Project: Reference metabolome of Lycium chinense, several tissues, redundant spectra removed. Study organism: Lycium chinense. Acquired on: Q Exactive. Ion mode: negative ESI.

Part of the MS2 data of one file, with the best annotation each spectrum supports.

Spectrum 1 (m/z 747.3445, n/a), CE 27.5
55.0186 = 4
57.0344 = 4
58.0059 = 3
59.0138 = 100 "C2H3O2-"
70.0796 = 2
70.0835 = 2
71.0138 = 60 "C3H3O2-"
72.9930 = 5 "C2HO3-"
73.0294 = 15 "C3H5O2-"
75.0088 = 3
83.0140 = 7 "C4H3O2-"
85.0296 = 20 "C4H5O2-"
87.0087 = 4 "C3H3O3-"
89.0244 = 39 "C3H5O3-"
95.0141 = 7 "C5H3O2-"
99.0087 = 4 "C4H3O3-"
101.0244 = 36 "C4H5O3-"
111.0089 = 8 "C5H3O3-"
113.0245 = 35 "C5H5O3-"
119.0350 = 17 "C4H7O4-"
129.0193 = 2
131.0347 = 3
141.0192 = 3
143.0348 = 6 "C6H7O4-"
159.0301 = 2
161.0454 = 9 "C6H9O5-"
179.0562 = 6 "C6H11O6-"
319.1394 = 4
383.2080 = 2
609.3217 = 2
627.3412 = 3
643.3322 = 11
644.3383 = 2
661.3440 = 12 "C32H53O14- (loss of C3H2O3)"
662.3479 = 2
703.3546 = 5 "C34H55O15- (loss of CO2)"
Identity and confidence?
Composition C35H55O17-; not identified further. (p = 0.97)

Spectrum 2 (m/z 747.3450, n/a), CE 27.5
55.0187 = 5 "C3H3O-"
57.0344 = 7 "C3H5O-"
59.0138 = 100 "C2H3O2-"
61.9883 = 27
70.9406 = 5
71.0138 = 95 "C3H3O2-"
72.9931 = 7 "C2HO3-"
73.0294 = 18 "C3H5O2-"
75.0086 = 12 "C2H3O3-"
83.0138 = 10 "C4H3O2-"
85.0295 = 34 "C4H5O2-"
86.0010 = 7
87.0087 = 14 "C3H3O3-"
89.0244 = 32 "C3H5O3-"
95.0141 = 8 "C5H3O2-"
96.9601 = 7
99.0088 = 10 "C4H3O3-"
101.0244 = 55 "C4H5O3-"
111.0089 = 11 "C5H3O3-"
113.0245 = 41 "C5H5O3-"
119.0349 = 17 "C4H7O4-"
143.0355 = 6 "C6H7O4-"
159.0293 = 5
161.0457 = 18 "C6H9O5-"
179.0557 = 7 "C6H11O6-"
225.1138 = 7 "C12H17O4-"
451.2680 = 10
465.2842 = 9
541.3036 = 6 "C28H45O10-"
609.3276 = 9
627.3363 = 14
643.3307 = 22
661.3438 = 33 "C32H53O14- (loss of C3H2O3)"
662.3467 = 7
703.3563 = 7 "C34H55O15- (loss of CO2)"
747.3481 = 8 "C35H55O17- (precursor)"
What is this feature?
Composition C35H55O17-; not identified further. (p = 0.97)

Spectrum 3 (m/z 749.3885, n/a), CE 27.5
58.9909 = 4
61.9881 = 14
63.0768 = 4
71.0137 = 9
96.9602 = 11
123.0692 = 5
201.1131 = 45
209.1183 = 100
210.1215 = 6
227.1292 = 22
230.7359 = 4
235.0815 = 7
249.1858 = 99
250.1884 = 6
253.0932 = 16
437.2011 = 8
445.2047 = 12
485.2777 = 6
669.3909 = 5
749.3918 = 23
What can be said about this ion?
No annotation.

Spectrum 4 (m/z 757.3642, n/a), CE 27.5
59.0138 = 100 "C2H3O2-"
61.9883 = 11
71.0138 = 23 "C3H3O2-"
72.9929 = 3
73.0293 = 6 "C3H5O2-"
83.0138 = 4
85.0294 = 14 "C4H5O2-"
89.0245 = 7 "C3H5O3-"
95.0138 = 4 "C5H3O2-"
99.0085 = 3
101.0243 = 12 "C4H5O3-"
113.0244 = 18 "C5H5O3-"
119.0347 = 3
124.0167 = 5
125.0244 = 5 "C6H5O3-"
143.0349 = 4
161.0452 = 3
467.2993 = 2
593.3331 = 15 "C32H49O10- (loss of C5H8O6)"
594.3331 = 3
611.3428 = 56
612.3469 = 12
629.3538 = 20
630.3564 = 3
653.3541 = 7 "C34H53O12- (loss of C3H4O4)"
654.3578 = 2
671.3654 = 13 "C34H55O13- (loss of C3H2O3)"
672.3654 = 4
Which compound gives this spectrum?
Composition C37H57O16-; not identified further. (p = 0.99)

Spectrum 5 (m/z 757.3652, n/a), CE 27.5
59.0138 = 100 "C2H3O2-"
60.0170 = 2
61.9883 = 66
71.0139 = 13 "C3H3O2-"
73.0294 = 4 "C3H5O2-"
78.9591 = 3
83.0138 = 3
85.0295 = 8 "C4H5O2-"
87.0085 = 2
89.0244 = 4 "C3H5O3-"
95.0140 = 3
101.0244 = 8 "C4H5O3-"
113.0245 = 10 "C5H5O3-"
124.0165 = 3
125.0248 = 2
143.0343 = 3
191.0556 = 2
211.1344 = 2
447.1330 = 3
449.2805 = 2
593.3328 = 9 "C32H49O10- (loss of C5H8O6)"
611.3437 = 25 "C32H51O11- (loss of C5H6O5)"
612.3467 = 5
629.3580 = 10 "C32H53O12- (loss of C5H4O4)"
630.3594 = 3
653.3524 = 3
671.3626 = 9
725.3824 = 2
Best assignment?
Composition C37H57O16-; not identified further. (p = 0.99)

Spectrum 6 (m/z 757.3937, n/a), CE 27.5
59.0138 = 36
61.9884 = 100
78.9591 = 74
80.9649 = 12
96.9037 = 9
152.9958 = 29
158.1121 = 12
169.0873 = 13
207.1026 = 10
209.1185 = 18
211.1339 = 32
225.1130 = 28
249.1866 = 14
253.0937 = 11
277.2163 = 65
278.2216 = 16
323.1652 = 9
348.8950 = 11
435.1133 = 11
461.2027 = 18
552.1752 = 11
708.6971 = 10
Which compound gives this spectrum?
Unknown.

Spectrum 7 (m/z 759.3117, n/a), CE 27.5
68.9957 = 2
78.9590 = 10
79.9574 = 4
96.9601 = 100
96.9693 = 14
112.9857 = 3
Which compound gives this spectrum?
Unknown.

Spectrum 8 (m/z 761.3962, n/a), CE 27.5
55.0187 = 3 "C3H3O-"
57.0345 = 2
58.0057 = 2
59.0138 = 56 "C2H3O2-"
60.0172 = 1
61.9882 = 5
69.0345 = 1
71.0138 = 48 "C3H3O2-"
72.9930 = 3 "C2HO3-"
73.0295 = 11 "C3H5O2-"
75.0085 = 1
83.0138 = 6 "C4H3O2-"
85.0295 = 19 "C4H5O2-"
87.0088 = 2 "C3H3O3-"
89.0245 = 25 "C3H5O3-"
95.0138 = 3 "C5H3O2-"
97.0295 = 2 "C5H5O2-"
99.0086 = 11 "C4H3O3-"
101.0244 = 27 "C4H5O3-"
111.0089 = 1
113.0246 = 11 "C5H5O3-"
119.0348 = 6 "C4H7O4-"
125.0239 = 2 "C6H5O3-"
129.0194 = 3 "C5H5O4-"
131.0349 = 4 "C5H7O4-"
143.0351 = 3 "C6H7O4-"
149.0453 = 4 "C5H9O5-"
161.0457 = 3 "C6H9O5-"
191.0553 = 2
467.3018 = 5 "C26H43O7-"
599.3388 = 6
600.3490 = 1
629.3542 = 28 "C32H53O12- (loss of C5H8O4)"
630.3577 = 6
761.3961 = 100 "C37H61O16- (precursor)"
What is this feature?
C37H61O16-; most likely C37H62O16 as [M-H]-. No structure assigned. (p = 0.97).
Possible structures for C37H62O16 [M-H]- (probability): C=CC(C)(CCC=C(C)CCC=C(C)CCC=C(C)COC1OC(CO)C(O)C(O)C1O)OC1OC(COC2OCC(O)(CO)C2O)C(O)C(O)C1O (in silico), p=0.13; C=C1CCC2C(C)(COC3OC(COC4OCC(O)(CO)C4O)C(O)C(O)C3O)CCCC2(C)C1CCC(C)=CCOC1OC(CO)C(O)C(O)C1O (in silico), p=0.08; none of these, p=0.79

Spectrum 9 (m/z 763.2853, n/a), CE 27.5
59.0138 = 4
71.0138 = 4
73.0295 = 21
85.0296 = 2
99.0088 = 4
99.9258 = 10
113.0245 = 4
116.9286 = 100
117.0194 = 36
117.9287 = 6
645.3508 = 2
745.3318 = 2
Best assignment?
Unassigned.

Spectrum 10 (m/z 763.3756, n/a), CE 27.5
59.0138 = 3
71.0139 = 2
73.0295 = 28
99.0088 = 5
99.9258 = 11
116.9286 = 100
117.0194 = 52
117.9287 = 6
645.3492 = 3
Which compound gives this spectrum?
Not annotated.

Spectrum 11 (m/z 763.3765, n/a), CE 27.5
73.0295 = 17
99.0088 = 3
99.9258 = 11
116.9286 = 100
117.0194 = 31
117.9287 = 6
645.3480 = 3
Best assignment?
Not annotated.

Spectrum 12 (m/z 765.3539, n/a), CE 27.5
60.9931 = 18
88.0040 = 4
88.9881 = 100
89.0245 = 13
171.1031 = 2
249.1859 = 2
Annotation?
Not annotated.

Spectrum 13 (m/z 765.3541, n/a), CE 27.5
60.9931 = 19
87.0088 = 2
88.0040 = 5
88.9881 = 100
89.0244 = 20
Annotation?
Unknown.

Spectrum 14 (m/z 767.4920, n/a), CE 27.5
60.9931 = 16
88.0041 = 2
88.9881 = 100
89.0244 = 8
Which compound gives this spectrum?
No annotation.

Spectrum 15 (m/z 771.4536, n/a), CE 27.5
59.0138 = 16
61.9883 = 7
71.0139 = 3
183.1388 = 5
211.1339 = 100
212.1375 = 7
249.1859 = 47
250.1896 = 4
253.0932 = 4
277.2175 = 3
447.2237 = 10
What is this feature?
No confident match or formula.

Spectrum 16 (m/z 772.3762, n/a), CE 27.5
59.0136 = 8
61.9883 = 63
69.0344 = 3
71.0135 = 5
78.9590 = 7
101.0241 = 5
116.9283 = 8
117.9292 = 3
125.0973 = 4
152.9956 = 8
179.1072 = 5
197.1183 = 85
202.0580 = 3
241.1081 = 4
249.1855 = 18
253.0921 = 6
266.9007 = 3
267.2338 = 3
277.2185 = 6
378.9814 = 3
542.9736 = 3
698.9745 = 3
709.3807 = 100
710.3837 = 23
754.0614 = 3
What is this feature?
Not annotated.

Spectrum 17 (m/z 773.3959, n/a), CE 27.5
59.0138 = 100 "C2H3O2-"
71.0138 = 27 "C3H3O2-"
72.0441 = 7
75.0087 = 17 "C2H3O3-"
85.0295 = 15 "C4H5O2-"
87.9212 = 8
89.0241 = 10 "C3H5O3-"
90.9710 = 7
94.9476 = 7
101.0245 = 12 "C4H5O3-"
113.0244 = 18 "C5H5O3-"
136.9886 = 6
261.2526 = 7
468.5010 = 9
593.3318 = 12
611.3428 = 43
629.3534 = 29
640.6207 = 9
671.3637 = 23
Which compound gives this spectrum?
Composition C38H61O16-; not identified further. (p = 0.90)

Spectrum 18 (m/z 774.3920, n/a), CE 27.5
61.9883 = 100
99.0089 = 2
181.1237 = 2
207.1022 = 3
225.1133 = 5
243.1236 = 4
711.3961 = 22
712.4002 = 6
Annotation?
No confident match or formula.
